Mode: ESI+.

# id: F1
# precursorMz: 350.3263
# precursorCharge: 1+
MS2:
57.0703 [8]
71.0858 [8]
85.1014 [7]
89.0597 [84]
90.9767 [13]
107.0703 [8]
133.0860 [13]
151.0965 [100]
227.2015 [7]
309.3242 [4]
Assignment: C19H44NO4+; most likely C19H40O4 as [M+NH4]+. No structure assigned. Elutes at 7.5 min.
Ranked candidates for C19H40O4 [M+NH4]+: 0.50 2-[2-(2-tridecoxyethoxy)ethoxy]ethanol, CCCCCCCCCCCCCOCCOCCOCCO; 0.09 2-[2-(2-tridecan-2-yloxyethoxy)ethoxy]ethanol, CCCCCCCCCCCC(C)OCCOCCOCCO; 0.41 none of these
Annotated peaks: 151.0965 C6H15O4+; 107.0703 C4H11O3+; 85.1014 C6H13+; 71.0858 C5H11+; 57.0703 C4H9+

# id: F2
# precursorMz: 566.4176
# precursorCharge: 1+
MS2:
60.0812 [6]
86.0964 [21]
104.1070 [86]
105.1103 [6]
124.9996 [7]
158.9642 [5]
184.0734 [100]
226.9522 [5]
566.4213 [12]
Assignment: Level 3: LPC 21:0 | C29H60NO7P | [M+H]+. Elutes at 8.0 min.
Annotated peaks: 566.4213 precursor; 184.0734 C5H15NO4P+; 124.9996 C2H6O4P+; 104.1070 C5H14NO+; 86.0964 C5H12N+; 60.0812 C3H10N+

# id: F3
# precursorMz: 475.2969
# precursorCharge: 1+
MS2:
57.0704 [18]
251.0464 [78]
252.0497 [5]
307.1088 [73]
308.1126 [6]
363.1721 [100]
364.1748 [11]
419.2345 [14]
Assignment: C28H44O4P+; most likely C28H43O4P as [M+H]+. No structure assigned. Likely class: Organic phosphoric acids and derivatives. Elutes at 7.8 min.
Ranked candidates for C28H43O4P [M+H]+: 0.30 bis(2,4-ditert-butylphenyl) hydrogen phosphate, CC(C)(C)c1ccc(OP(=O)(O)Oc2ccc(C(C)(C)C)cc2C(C)(C)C)c(C(C)(C)C)c1; 0.07 bis(2,6-ditert-butylphenyl) hydrogen phosphate, CC(C)(C)c1cccc(C(C)(C)C)c1OP(=O)(O)Oc1c(C(C)(C)C)cccc1C(C)(C)C; 0.04 CC(C)(C)CC(C)(C)c1ccc(OP(=O)(O)Oc2ccc(C(C)(C)CC(C)(C)C)cc2)cc1; 0.03 bis(3,5-ditert-butylphenyl) hydrogen phosphate, CC(C)(C)c1cc(OP(=O)(O)Oc2cc(C(C)(C)C)cc(C(C)(C)C)c2)cc(C(C)(C)C)c1; 0.56 none of these
Annotated peaks: 419.2345 C24H36O4P+ (loss of C4H8); 363.1721 C20H28O4P+; 307.1088 C16H20O4P+; 251.0464 C12H12O4P+; 57.0704 C4H9+

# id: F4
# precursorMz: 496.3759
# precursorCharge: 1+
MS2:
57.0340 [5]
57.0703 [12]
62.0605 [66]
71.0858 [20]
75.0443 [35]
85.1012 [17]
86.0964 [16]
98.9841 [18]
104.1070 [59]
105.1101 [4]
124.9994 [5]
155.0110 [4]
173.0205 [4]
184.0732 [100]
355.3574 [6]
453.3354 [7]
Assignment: The ion is C25H55NO6P+. Likely class: Glycerophospholipids. Elutes at 7.7 min.
Annotated peaks: 453.3354 C23H50O6P+ (loss of C2H5N); 355.3574 C23H47O2+; 184.0732 C5H15NO4P+; 173.0205 C3H10O6P+; 155.0110 C3H8O5P+; 124.9994 C2H6O4P+; 104.1070 C5H14NO+; 98.9841 H4O4P+; 86.0964 C5H12N+; 85.1012 C6H13+; 75.0443 C3H7O2+; 71.0858 C5H11+; 62.0605 C2H8NO+; 57.0703 C4H9+; 57.0340 C3H5O+

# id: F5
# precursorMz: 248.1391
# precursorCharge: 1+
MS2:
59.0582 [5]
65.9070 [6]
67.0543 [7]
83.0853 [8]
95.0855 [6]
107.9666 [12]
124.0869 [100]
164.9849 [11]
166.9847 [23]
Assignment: C13H18N3O2+; most likely C13H17N3O2 as [M+H]+. No structure assigned. Likely class: Phenol ethers. Elutes at 7.9 min.
Annotated peaks: 124.0869 C6H10N3+; 95.0855 C7H11+; 83.0853 C6H11+; 67.0543 C5H7+

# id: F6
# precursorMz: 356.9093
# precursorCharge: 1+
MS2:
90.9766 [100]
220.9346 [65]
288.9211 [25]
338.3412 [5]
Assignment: Unknown. Elutes at 7.2 min.

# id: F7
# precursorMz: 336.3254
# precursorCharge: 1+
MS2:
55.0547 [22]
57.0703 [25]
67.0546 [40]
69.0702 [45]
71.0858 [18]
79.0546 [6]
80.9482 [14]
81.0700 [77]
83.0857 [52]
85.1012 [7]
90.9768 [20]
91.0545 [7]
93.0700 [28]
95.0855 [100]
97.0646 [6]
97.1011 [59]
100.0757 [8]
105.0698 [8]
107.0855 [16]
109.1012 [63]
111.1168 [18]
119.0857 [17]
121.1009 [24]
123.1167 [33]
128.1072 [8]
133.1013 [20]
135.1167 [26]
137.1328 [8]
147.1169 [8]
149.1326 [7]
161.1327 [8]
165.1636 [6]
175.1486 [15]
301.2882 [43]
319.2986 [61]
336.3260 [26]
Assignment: The ion is C22H42NO+. Elutes at 7.3 min.
Annotated peaks: 336.3260 precursor; 319.2986 C22H39O+ (loss of NH3); 301.2882 C22H37+ (loss of H2O + NH3); 175.1486 C13H19+; 165.1636 C12H21+; 161.1327 C12H17+; 149.1326 C11H17+; 147.1169 C11H15+; 137.1328 C10H17+; 135.1167 C10H15+; 133.1013 C10H13+; 128.1072 C7H14NO+; 123.1167 C9H15+; 121.1009 C9H13+; 119.0857 C9H11+; 111.1168 C8H15+; 109.1012 C8H13+; 107.0855 C8H11+; 105.0698 C8H9+; 100.0757 C5H10NO+; 97.1011 C7H13+; 97.0646 C6H9O+; 95.0855 C7H11+; 93.0700 C7H9+; 91.0545 C7H7+; 85.1012 C6H13+; 83.0857 C6H11+; 81.0700 C6H9+; 79.0546 C6H7+; 71.0858 C5H11+; 69.0702 C5H9+; 67.0546 C5H7+; 57.0703 C4H9+; 55.0547 C4H7+

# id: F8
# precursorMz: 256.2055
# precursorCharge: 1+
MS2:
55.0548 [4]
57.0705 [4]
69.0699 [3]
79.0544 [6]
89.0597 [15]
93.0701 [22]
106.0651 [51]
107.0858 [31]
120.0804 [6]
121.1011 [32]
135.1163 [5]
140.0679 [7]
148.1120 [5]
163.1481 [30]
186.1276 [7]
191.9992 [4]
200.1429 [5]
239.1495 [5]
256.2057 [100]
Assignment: The ion is C18H26N+. Elutes at 7.8 min.
Annotated peaks: 256.2057 precursor; 200.1429 C14H18N+ (loss of C4H8); 186.1276 C13H16N+ (loss of C5H10); 163.1481 C12H19+ (loss of C6H7N); 148.1120 C10H14N+; 135.1163 C10H15+; 121.1011 C9H13+; 120.0804 C8H10N+; 107.0858 C8H11+; 106.0651 C7H8N+; 93.0701 C7H9+; 79.0544 C6H7+; 69.0699 C5H9+; 57.0705 C4H9+; 55.0548 C4H7+

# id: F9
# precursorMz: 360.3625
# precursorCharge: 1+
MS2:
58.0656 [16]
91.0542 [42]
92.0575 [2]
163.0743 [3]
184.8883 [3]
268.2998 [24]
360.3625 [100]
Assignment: The ion is C25H46N+. Likely class: Benzene and substituted derivatives. Elutes at 7.6 min.
Annotated peaks: 360.3625 precursor; 268.2998 C18H38N+ (loss of C7H8); 91.0542 C7H7+; 58.0656 C3H8N+

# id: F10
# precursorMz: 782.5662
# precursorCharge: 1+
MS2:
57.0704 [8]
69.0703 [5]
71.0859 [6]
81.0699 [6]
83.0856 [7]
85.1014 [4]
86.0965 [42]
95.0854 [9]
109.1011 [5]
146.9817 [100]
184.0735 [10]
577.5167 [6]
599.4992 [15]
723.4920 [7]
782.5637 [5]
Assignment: [M+Na]+ of PC 34:1, C42H82NO8P. Elutes at 7.1 min.
Annotated peaks: 782.5637 precursor; 723.4920 C39H73NaO8P+ (loss of C3H9N); 599.4992 C37H68NaO4+; 577.5167 C35H70NaO4+; 146.9817 C2H5NaO4P+; 109.1011 C8H13+; 95.0854 C7H11+; 86.0965 C5H12N+; 85.1014 C6H13+; 83.0856 C6H11+; 81.0699 C6H9+; 71.0859 C5H11+; 69.0703 C5H9+; 57.0704 C4H9+

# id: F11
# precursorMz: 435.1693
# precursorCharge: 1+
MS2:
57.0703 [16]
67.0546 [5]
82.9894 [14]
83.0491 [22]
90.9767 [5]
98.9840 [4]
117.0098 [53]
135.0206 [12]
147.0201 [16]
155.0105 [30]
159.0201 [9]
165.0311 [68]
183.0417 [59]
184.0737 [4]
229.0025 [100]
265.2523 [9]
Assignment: C19H33O7P2+; most likely C19H32O7P2 as [M+H]+. No structure assigned. Elutes at 7.3 min.
Ranked candidates for C19H32O7P2 [M+H]+: 0.20 CC(C)(C)c1ccc(OP2OCC(CO)(COP(O)O)CO2)c(C(C)(C)C)c1 (in silico); 0.80 none of these
Annotated peaks: 265.2523 C18H33O+; 229.0025 C5H11O6P2+; 165.0311 C5H10O4P+; 159.0201 C6H8O3P+; 147.0201 C5H8O3P+; 135.0206 C4H8O3P+; 98.9840 H4O4P+; 83.0491 C5H7O+; 82.9894 H4O3P+; 67.0546 C5H7+; 57.0703 C4H9+

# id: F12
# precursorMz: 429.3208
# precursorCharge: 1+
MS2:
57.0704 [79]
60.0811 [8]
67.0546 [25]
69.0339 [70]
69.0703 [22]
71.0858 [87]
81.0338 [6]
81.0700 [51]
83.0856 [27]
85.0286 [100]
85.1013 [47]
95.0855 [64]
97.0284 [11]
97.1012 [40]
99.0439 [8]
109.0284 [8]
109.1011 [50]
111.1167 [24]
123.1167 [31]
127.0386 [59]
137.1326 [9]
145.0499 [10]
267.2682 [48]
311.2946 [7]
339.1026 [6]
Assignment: The ion is C24H45O6+. Elutes at 7.5 min.
Annotated peaks: 311.2946 C20H39O2+; 267.2682 C18H35O+; 145.0499 C6H9O4+; 137.1326 C10H17+; 127.0386 C6H7O3+; 123.1167 C9H15+; 111.1167 C8H15+; 109.1011 C8H13+; 109.0284 C6H5O2+; 99.0439 C5H7O2+; 97.1012 C7H13+; 97.0284 C5H5O2+; 95.0855 C7H11+; 85.1013 C6H13+; 85.0286 C4H5O2+; 83.0856 C6H11+; 81.0700 C6H9+; 81.0338 C5H5O+; 71.0858 C5H11+; 69.0703 C5H9+; 69.0339 C4H5O+; 67.0546 C5H7+; 57.0704 C4H9+

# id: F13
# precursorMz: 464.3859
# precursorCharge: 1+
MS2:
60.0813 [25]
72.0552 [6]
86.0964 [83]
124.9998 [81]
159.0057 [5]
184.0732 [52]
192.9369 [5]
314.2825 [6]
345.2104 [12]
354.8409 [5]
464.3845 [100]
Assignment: The ion is C25H55NO4P+. Elutes at 7.7 min.
Annotated peaks: 464.3845 precursor; 184.0732 C5H15NO4P+; 124.9998 C2H6O4P+; 86.0964 C5H12N+; 60.0813 C3H10N+

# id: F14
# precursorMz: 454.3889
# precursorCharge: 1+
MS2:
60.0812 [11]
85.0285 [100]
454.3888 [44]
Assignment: [M+H]+ of CAR 20:1, C27H51NO4 (rule-based lipid annotation). Elutes at 7.5 min.
Annotated peaks: 454.3888 precursor; 85.0285 C4H5O2+; 60.0812 C3H10N+

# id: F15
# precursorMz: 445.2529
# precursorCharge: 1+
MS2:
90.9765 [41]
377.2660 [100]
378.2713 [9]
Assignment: Unknown. Elutes at 7.5 min.

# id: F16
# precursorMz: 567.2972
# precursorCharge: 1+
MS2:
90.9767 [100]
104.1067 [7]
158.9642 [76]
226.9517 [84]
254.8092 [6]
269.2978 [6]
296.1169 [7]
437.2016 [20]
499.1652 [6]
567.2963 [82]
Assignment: Unassigned. Elutes at 7.2 min.

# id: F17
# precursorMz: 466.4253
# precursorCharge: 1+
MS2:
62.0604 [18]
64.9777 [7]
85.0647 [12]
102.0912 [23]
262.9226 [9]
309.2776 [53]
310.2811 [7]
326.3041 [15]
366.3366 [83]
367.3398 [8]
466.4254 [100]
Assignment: C29H56NO3+; most likely C29H55NO3 as [M+H]+. No structure assigned. Elutes at 7.3 min.
Ranked candidates for C29H55NO3 [M+H]+: 0.17 CCCCCCCCC=CCCCCCCCC(=O)OCCN1C(C)(C)CC(O)CC1(C)C (in silico); 0.83 none of these
Annotated peaks: 466.4254 precursor; 366.3366 C23H44NO2+; 102.0912 C5H12NO+; 85.0647 C5H9O+; 62.0604 C2H8NO+

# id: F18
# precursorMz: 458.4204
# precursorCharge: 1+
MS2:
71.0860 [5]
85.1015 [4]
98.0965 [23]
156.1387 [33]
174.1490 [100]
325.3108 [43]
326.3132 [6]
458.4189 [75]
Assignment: The ion is C27H56NO4+. Elutes at 7.9 min.
Annotated peaks: 458.4189 precursor; 325.3108 C21H41O2+; 174.1490 C9H20NO2+; 156.1387 C9H18NO+; 98.0965 C6H12N+; 85.1015 C6H13+; 71.0860 C5H11+
